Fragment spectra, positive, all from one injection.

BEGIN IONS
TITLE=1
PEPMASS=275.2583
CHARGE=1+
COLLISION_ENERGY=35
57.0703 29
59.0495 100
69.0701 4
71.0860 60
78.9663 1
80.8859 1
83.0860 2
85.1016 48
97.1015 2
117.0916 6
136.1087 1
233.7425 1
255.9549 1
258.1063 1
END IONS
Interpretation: Likely formula C16H34O3 ([M+H]+, ion C16H35O3+). Retention time: 17.3 min.
Chance of each structure for C16H34O3 [M+H]+: 1-(1-decoxypropan-2-yloxy)propan-2-ol, CCCCCCCCCCOCC(C)OCC(C)O 11%; CC(C)CCCC(C)CCOCC(C)OCC(C)O (in silico) 8%; not listed 81%

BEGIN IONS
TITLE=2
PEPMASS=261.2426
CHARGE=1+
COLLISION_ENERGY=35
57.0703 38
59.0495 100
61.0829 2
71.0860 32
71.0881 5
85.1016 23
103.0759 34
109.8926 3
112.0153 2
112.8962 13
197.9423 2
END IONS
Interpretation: Likely formula C15H32O3 ([M+H]+, ion C15H33O3+). Class: Organooxygen compounds. Retention time: 17.3 min.
Chance of each structure for C15H32O3 [M+H]+: 1-[2-(2-methoxyethoxy)ethoxy]decane, CCCCCCCCCCOCCOCCOC 45%; not listed 55%

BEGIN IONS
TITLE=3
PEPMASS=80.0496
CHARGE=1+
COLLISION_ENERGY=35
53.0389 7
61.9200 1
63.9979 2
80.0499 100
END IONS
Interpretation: The ion is C5H6N+. May be an in-source fragment. Retention time: 17.3 min.

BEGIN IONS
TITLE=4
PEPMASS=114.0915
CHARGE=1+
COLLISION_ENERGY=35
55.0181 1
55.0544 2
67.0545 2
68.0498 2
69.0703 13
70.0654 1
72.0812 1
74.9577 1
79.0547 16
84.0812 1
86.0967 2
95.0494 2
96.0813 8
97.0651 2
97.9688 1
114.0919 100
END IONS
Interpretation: The ion is C6H12NO+. Retention time: 17.4 min.

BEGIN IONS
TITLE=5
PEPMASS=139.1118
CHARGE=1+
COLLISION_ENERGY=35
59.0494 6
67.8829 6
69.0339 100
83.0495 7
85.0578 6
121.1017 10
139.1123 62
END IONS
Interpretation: The ion is C9H15O+. Retention time: 17.4 min.

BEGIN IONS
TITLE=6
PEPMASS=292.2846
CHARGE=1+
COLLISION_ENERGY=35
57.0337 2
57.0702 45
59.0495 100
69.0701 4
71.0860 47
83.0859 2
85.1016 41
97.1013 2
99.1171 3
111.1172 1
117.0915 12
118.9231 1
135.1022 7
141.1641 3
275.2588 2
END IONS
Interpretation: Likely formula C16H34O3 ([M+NH4]+, ion C16H38NO3+). Retention time: 17.4 min.

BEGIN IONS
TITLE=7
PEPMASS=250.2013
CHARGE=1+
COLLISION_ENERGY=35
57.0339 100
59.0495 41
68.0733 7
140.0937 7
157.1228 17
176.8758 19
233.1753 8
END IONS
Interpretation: Ion formula probably C12H28NO4+. Retention time: 17.4 min.
Chance of each structure for C12H24O4 [M+NH4]+: C=CCOCC(C)OCC(C)OCC(C)O 31%; 2-[2-(2-prop-2-enoxypropoxy)propoxy]propan-1-ol, C=CCOC(C)COC(C)COC(C)CO 5%; not listed 64%

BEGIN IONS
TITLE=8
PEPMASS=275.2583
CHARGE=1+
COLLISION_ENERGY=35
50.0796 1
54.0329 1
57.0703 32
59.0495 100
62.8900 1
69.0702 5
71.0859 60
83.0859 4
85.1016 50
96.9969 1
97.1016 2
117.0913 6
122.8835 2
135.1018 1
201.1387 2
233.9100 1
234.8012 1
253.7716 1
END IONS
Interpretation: Likely formula C16H34O3 ([M+H]+, ion C16H35O3+). Retention time: 17.4 min.
Chance of each structure for C16H34O3 [M+H]+: 1-(1-decoxypropan-2-yloxy)propan-2-ol, CCCCCCCCCCOCC(C)OCC(C)O 11%; CC(C)CCCC(C)CCOCC(C)OCC(C)O (in silico) 8%; not listed 81%

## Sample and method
Organism or sample type: Vibrio cholerae
Acquired on: Thermo Fusion Orbitrap
Strain: N16961 background
Material: bacterial cells
Method: hilic pos
Sample: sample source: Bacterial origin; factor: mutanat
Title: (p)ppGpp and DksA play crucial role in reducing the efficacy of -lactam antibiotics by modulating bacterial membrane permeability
